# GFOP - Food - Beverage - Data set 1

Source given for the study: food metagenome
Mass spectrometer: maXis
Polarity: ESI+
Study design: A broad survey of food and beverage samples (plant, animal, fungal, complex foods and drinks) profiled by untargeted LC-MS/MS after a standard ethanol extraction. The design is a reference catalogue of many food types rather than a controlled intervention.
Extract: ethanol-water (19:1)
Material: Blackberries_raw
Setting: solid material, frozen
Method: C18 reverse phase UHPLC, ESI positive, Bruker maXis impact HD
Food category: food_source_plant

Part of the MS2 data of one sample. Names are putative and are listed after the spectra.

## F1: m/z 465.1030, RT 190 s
(111.008 8) (127.039 3) (137.023 6)(C7H5O3+) (149.023 6) (219.028 10) (229.049 7)(C13H9O4+) (231.028 3) (231.064 7) (241.049 2) (257.042 12) (259.059 6) (267.027 3) (285.039 5)(C15H9O6+) (303.049 100)(C15H11O7+) (303.118 3) (304.052 17) (305.056 3) (345.060 5)
## F2: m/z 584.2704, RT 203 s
(133.064 19)(C9H9O+) (137.059 51)(C8H9O2+) (149.059 28)(C9H9O2+) (151.075 19)(C9H11O2+) (161.059 32)(C10H9O2+) (163.075 42)(C10H11O2+) (165.091 22)(C10H13O2+) (179.070 12)(C10H11O3+) (181.085 44)(C10H13O3+) (189.091 36)(C12H13O2+) (207.101 100)(C12H15O3+) (208.105 14) (285.111 12)(C17H17O4+) (287.127 16)(C17H19O4+) (313.142 21)(C19H21O4+) (331.154 57)(C19H23O5+) (332.157 13) (343.153 10)(C20H23O5+)
## F3: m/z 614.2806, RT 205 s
(133.064 15)(C9H9O+) (137.059 16)(C8H9O2+) (149.059 25)(C9H9O2+) (161.059 20)(C10H9O2+) (163.075 27)(C10H11O2+) (165.091 20)(C10H13O2+) (167.069 27)(C9H11O3+) (179.070 14)(C10H11O3+) (181.085 50)(C10H13O3+) (189.091 40)(C12H13O2+) (191.070 28)(C11H11O3+) (192.076 11) (207.101 100)(C12H15O3+) (208.104 14) (209.080 27)(C11H13O4+) (361.164 76)(C20H25O6+) (362.167 18) (373.164 12)(C21H25O6+)
## F4: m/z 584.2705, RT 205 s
(133.064 17)(C9H9O+) (137.059 50)(C8H9O2+) (147.044 11)(C9H7O2+) (149.059 26)(C9H9O2+) (151.074 20)(C9H11O2+) (161.059 33)(C10H9O2+) (163.075 48)(C10H11O2+) (165.091 21)(C10H13O2+) (181.086 46)(C10H13O3+) (189.090 33)(C12H13O2+) (207.101 100)(C12H15O3+) (208.104 12) (285.110 11)(C17H17O4+) (287.127 13)(C17H19O4+) (313.143 19)(C19H21O4+) (331.154 42)(C19H23O5+) (332.156 10) (343.154 11)(C20H23O5+)
## F5: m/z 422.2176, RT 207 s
(107.049 16)(C7H7O+) (119.049 14)(C8H7O+) (135.080 11)(C9H11O+) (137.059 60)(C8H9O2+) (147.044 28)(C9H7O2+) (151.075 20)(C9H11O2+) (161.059 43)(C10H9O2+) (161.095 11) (162.066 13) (163.075 100)(C10H11O2+) (164.078 11) (181.085 24)(C10H13O3+) (189.091 46)(C12H13O2+) (207.101 28)(C12H15O3+) (285.111 12) (287.054 38) (288.058 21) (311.127 24)(C19H19O4+)
## F6: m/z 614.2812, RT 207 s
(133.065 14)(C9H9O+) (137.059 20)(C8H9O2+) (149.059 27)(C9H9O2+) (161.059 20)(C10H9O2+) (163.074 30)(C10H11O2+) (165.089 19) (167.070 31)(C9H11O3+) (181.085 48)(C10H13O3+) (189.090 48)(C12H13O2+) (191.069 30)(C11H11O3+) (192.074 14) (207.101 100)(C12H15O3+) (208.104 18) (209.079 23)(C11H13O4+) (343.153 13)(C20H23O5+) (361.164 71)(C20H25O6+) (362.167 17) (373.166 18)(C21H25O6+)
## F7: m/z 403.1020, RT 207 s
(123.045 19) (137.097 14)(C9H13O+) (139.039 62)(C7H7O3+) (147.045 7)(C9H7O2+) (147.081 11)(C10H11O+) (151.039 100)(C8H7O3+) (161.094 25) (163.037 7) (165.053 10) (165.089 15) (177.055 10)(C10H9O3+) (191.036 8) (205.048 10)(C11H9O4+) (223.061 7)(C11H11O5+) (233.043 15)(C12H9O5+) (251.054 45)(C12H11O6+) (263.046 8) (271.061 12)(C15H11O5+)
## F8: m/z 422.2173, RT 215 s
(107.049 14)(C7H7O+) (119.049 11)(C8H7O+) (135.080 9)(C9H11O+) (137.059 60)(C8H9O2+) (147.044 26)(C9H7O2+) (151.075 23)(C9H11O2+) (161.059 46)(C10H9O2+) (162.066 13) (163.075 100)(C10H11O2+) (164.078 11) (179.070 9)(C10H11O3+) (181.085 26)(C10H13O3+) (189.091 51)(C12H13O2+) (207.101 37)(C12H15O3+) (285.112 14) (287.127 12)(C17H19O4+) (311.127 27)(C19H19O4+) (313.143 11)(C19H21O4+)
## F9: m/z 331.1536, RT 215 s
(137.059 100)(C8H9O2+) (151.075 30)(C9H11O2+) (157.064 15)(C11H9O+) (161.059 33)(C10H9O2+) (163.075 37)(C10H11O2+) (167.082 16) (195.079 26) (221.061 16) (221.094 22) (223.075 25) (225.093 19) (227.105 29)(C15H15O2+) (253.084 34) (253.120 30) (255.102 23)(C16H15O3+ (loss of C3H8O2)) (259.120 27) (285.114 26)(C17H17O4+ (loss of C2H6O)) (291.144 19)
## F10: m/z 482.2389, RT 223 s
(105.072 3) (133.065 8)(C9H9O+) (137.057 3) (149.059 6)(C9H9O2+) (150.068 6) (151.075 7)(C9H11O2+) (163.040 3) (165.090 11)(C10H13O2+) (167.069 8)(C9H11O3+) (177.054 8)(C10H9O3+) (179.068 5) (181.085 3) (193.085 80)(C11H13O3+) (194.089 13) (209.080 8)(C11H13O4+) (211.096 100)(C11H15O4+) (212.098 17) (317.025 3)
## F11: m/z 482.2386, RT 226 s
(105.069 3)(C8H9+) (133.064 8)(C9H9O+) (137.058 4) (149.059 5)(C9H9O2+) (150.067 7) (151.074 5) (163.039 3) (165.089 10) (167.070 13)(C9H11O3+) (177.054 8)(C10H9O3+) (179.070 4)(C10H11O3+) (181.085 3)(C10H13O3+) (193.085 97)(C11H13O3+) (194.089 12) (209.080 7) (211.096 100)(C11H15O4+) (212.099 14) (303.049 3)
## F12: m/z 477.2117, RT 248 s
(137.059 100)(C8H9O2+) (138.063 10) (151.075 51)(C9H11O2+) (161.059 11)(C10H9O2+) (163.074 16)(C10H11O2+) (175.075 29)(C11H11O2+) (177.055 10)(C10H9O3+) (189.091 23)(C12H13O2+) (195.101 26)(C11H15O3+) (227.106 9)(C15H15O2+) (253.120 9) (255.103 14)(C16H15O3+) (285.110 17)(C17H17O4+) (287.127 26)(C17H19O4+) (311.127 11)(C19H19O4+) (313.142 14)(C19H21O4+) (331.152 14)(C19H23O5+) (367.154 20)(C22H23O5+)
## F13: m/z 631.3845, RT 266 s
(119.086 30)(C9H11+) (121.102 31)(C9H13+) (133.101 33)(C10H13+) (175.148 34)(C13H19+) (185.132 45)(C14H17+) (187.148 70)(C14H19+) (199.147 44)(C15H19+) (201.163 69)(C15H21+) (203.142 46)(C14H19O+) (213.163 44)(C16H21+) (219.173 41)(C15H23O+) (249.148 41)(C15H21O3+) (405.315 100)(C29H41O+) (406.318 31) (407.331 40)(C29H43O+) (423.325 52)(C29H43O2+) (451.319 42)(C30H43O3+) (469.331 34)(C30H45O4+)
## F14: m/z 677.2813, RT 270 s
(166.085 23)(C9H12NO2+) (204.066 38)(C11H10NO3+) (285.122 21)(C16H17N2O3+) (303.132 27)(C16H19N2O4+) (304.137 10) (325.118 40)(C18H17N2O4+) (326.122 13) (456.154 14)(C26H22N3O5+) (462.168 24)(C25H24N3O6+) (474.167 100)(C26H24N3O6+) (475.169 29) (476.170 10) (506.194 12) (585.235 21)(C32H33N4O7+ (loss of C3H8O3)) (586.236 10) (609.235 15)(C34H33N4O7+ (loss of CH8O3)) (627.246 85)(C34H35N4O8+ (loss of CH6O2)) (628.248 35)
## F15: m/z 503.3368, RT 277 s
(119.085 43)(C9H11+) (133.100 36)(C10H13+) (135.117 33)(C10H15+) (147.116 62)(C11H15+) (159.115 32) (173.129 32) (175.148 35)(C13H19+) (187.147 100)(C14H19+) (189.127 48)(C13H17O+) (189.164 34)(C14H21+) (201.164 70)(C15H21+) (203.142 92)(C14H19O+) (207.137 40)(C13H19O2+) (215.142 50)(C15H19O+) (391.300 45)(C28H39O+) (409.310 84)(C28H41O2+ (loss of C2H6O4)) (421.311 36)(C29H41O2+ (loss of CH6O4)) (439.322 34)(C29H43O3+ (loss of CH2O2 + H2O))
## F16: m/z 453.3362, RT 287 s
(107.085 52)(C8H11+) (119.085 78)(C9H11+) (121.100 51)(C9H13+) (133.101 60)(C10H13+) (145.102 64)(C11H13+) (147.117 92)(C11H15+) (149.132 52)(C11H17+) (159.116 51) (161.132 62)(C12H17+) (173.133 65)(C13H17+) (177.006 53) (187.148 65)(C14H19+) (189.163 47)(C14H21+) (199.149 58)(C15H19+) (201.162 77)(C15H21+) (213.163 70)(C16H21+) (407.330 100)(C29H43O+ (loss of CH2O2)) (453.336 48)(C30H45O3+ (precursor))
## F17: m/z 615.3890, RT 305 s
(119.085 17)(C9H11+) (133.101 24)(C10H13+) (145.101 22)(C11H13+) (163.146 17) (175.148 23)(C13H19+) (187.148 52)(C14H19+) (189.163 47)(C14H21+) (191.178 17) (201.163 67)(C15H21+) (213.163 38)(C16H21+) (215.179 36)(C16H23+) (219.173 46)(C15H23O+) (235.169 25)(C15H23O2+) (247.169 16)(C16H23O2+) (261.185 23)(C17H25O2+) (407.331 100)(C29H43O+) (408.334 35) (409.344 17)(C29H45O+)
## F18: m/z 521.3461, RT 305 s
(161.133 20)(C12H17+) (173.131 20)(C13H17+) (175.147 20) (185.132 23)(C14H17+) (187.147 42)(C14H19+) (189.163 23)(C14H21+) (199.148 32)(C15H19+) (201.163 25)(C15H21+) (203.143 35)(C14H19O+) (213.163 19)(C16H21+) (217.157 27) (249.147 29)(C15H21O3+) (421.310 30)(C29H41O2+) (449.306 18)(C30H41O3+ (loss of H8O4)) (455.316 44)(C29H43O4+ (loss of CH6O3)) (467.316 26)(C30H43O4+ (loss of 3 H2O)) (485.327 100)(C30H45O5+ (loss of 2 H2O)) (486.330 35)
## F19: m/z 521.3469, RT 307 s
(119.086 29)(C9H11+) (121.101 25)(C9H13+) (145.100 27)(C11H13+) (161.132 26)(C12H17+) (173.132 31)(C13H17+) (175.148 30)(C13H19+) (185.132 37)(C14H17+) (187.147 66)(C14H19+) (199.147 42)(C15H19+) (201.164 36)(C15H21+) (203.142 55)(C14H19O+) (217.157 32)(C15H21O+) (249.149 37)(C15H21O3+) (391.298 25) (421.311 37)(C29H41O2+) (455.313 50)(C29H43O4+ (loss of CH6O3)) (485.325 100)(C30H45O5+ (loss of 2 H2O)) (486.328 34)
## F20: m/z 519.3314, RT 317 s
(119.085 48)(C9H11+) (133.101 32)(C10H13+) (145.102 43)(C11H13+) (173.132 49)(C13H17+) (175.148 34)(C13H19+) (185.131 51) (187.148 77)(C14H19+) (199.147 39) (201.164 50)(C15H21+) (203.142 68)(C14H19O+) (215.141 33) (245.154 40)(C16H21O2+) (249.148 60)(C15H21O3+) (419.295 51)(C29H39O2+) (465.300 34)(C30H41O4+ (loss of 3 H2O)) (471.311 100)(C29H43O5+ (loss of CH4O2)) (472.314 43) (483.311 87)(C30H43O5+ (loss of 2 H2O))

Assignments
F1 (465.1030): [M+H]+ of C21H20O12. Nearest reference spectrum Hyperoside, O=c1c(OC2OC(CO)C(O)C(O)C2O)c(-c2ccc(O)c(O)c2)oc2cc(O)cc(O)c12; the fit is partial, so an isomer is as likely. Could also be Isoquercitroside (O=c1c(OC2OC(C(O)CO)C(O)C2O)c(-c2ccc(O)c(O)c2)oc2cc(O)cc(O)c12).
F2 (584.2704): Ion C28H42NO12+, likely [M+NH4]+ of C28H38O12; structure open.
F3 (614.2806): Ion C29H44NO13+, likely [M+NH4]+ of C29H40O13; structure open.
F4 (584.2705): Ion C28H42NO12+, likely [M+NH4]+ of C28H38O12; structure open.
F5 (422.2176): Ion C22H32NO7+, likely [M+NH4]+ of C22H28O7; structure open. (p = 0.98)
F6 (614.2812): Ion C29H44NO13+, likely [M+NH4]+ of C29H40O13; structure open.
F7 (403.1020): Ion C20H19O9+, likely [M+H]+ of C20H18O9; structure open. (p = 0.92).
Chance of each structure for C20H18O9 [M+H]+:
  O=C1COC(Cc2c(O)cc(O)c3c2OC(c2ccc(O)c(O)c2)C(O)C3)=C1O, p=14%
  O=C1COC(Cc2c(O)cc3c(c2O)CC(O)C(c2ccc(O)c(O)c2)O3)=C1O, p=10%
  none of these, p=76%
F8 (422.2173): Ion C22H32NO7+, likely [M+NH4]+ of C22H28O7; structure open.
F9 (331.1536): Ion C19H23O5+, likely [M+H]+ of C19H22O5; structure open. (p = 0.93)
F10 (482.2389): Ion C24H36NO9+, likely [M+NH4]+ of C24H32O9; structure open. (p = 0.99)
F11 (482.2386): Level 3: related to the [M+NH4]+ ion of 2-(4-Allyl-2,6-dimethoxyphenoxy)-1-(3,4,5-trimethoxyphenyl)-1-propanol, C=CCc1cc(OC)c(OC(C)C(O)c2cc(OC)c(OC)c(OC)c2)c(OC)c1, with +CH2O2 (+46.0055 Da). Likely C24H32O9, observed as [M+NH4]+. Treat the relationship as a lead only.
F12 (477.2117): Ion C25H33O9+, likely [M+H]+ of C25H32O9; structure open. (p = 0.93)
F13 (631.3845): Ion formula C36H55O9+; adduct and structure open. (p = 0.97)
F14 (677.2813): Ion C35H41N4O10+, likely [M+H]+ of C35H40N4O10; structure open. Likely class: Tetrapyrroles and derivatives.
Chance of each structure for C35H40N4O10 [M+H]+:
  Ep-PxB-3, COC(=O)C1C(=O)c2c([nH]c(Cc3[nH]c(C=O)c(C)c3CCO)c2C)C1c1[nH]c(C=C2NC(=O)C(C(O)CO)=C2C)c(C)c1CCC(=O)O (in silico), p=11%
  none of these, p=89%
F15 (503.3368): Ion C30H47O6+, likely [M+H]+ of C30H46O6; structure open.
F16 (453.3362): Ion formula C30H45O3+; adduct and structure open. (p = 1.00)
F17 (615.3890): Ion formula C36H55O8+; adduct and structure open.
F18 (521.3461): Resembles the [M+H]+ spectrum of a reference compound (CC1(C)CCC2(C(=O)OC3OC(CO)C(O)C(O)C3O)CCC3(C)C(=CCC4C5(C)CC(O)C(O)C(CO)(CO)C5CCC43C)C2C1O, m/z 683.4001); the precursor differs by -C6H10O5. Formula C30H48O7, [M+H]+. Most simply a hexose removed, position undetermined. Treat the relationship as a lead only.
F19 (521.3469): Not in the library, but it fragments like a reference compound (CC1(C)CCC2(C(=O)OC3OC(CO)C(O)C(O)C3O)CCC3(C)C(=CCC4C5(C)CC(O)C(O)C(CO)(CO)C5CCC43C)C2C1O) offset by -162.0528 = -C6H10O5. Formula C30H48O7, [M+H]+. Probably a hexose removed; the site is not known. The link is tentative.
F20 (519.3314): Ion C30H47O7+, likely [M+H]+ of C30H46O7; structure open. (p = 0.92)
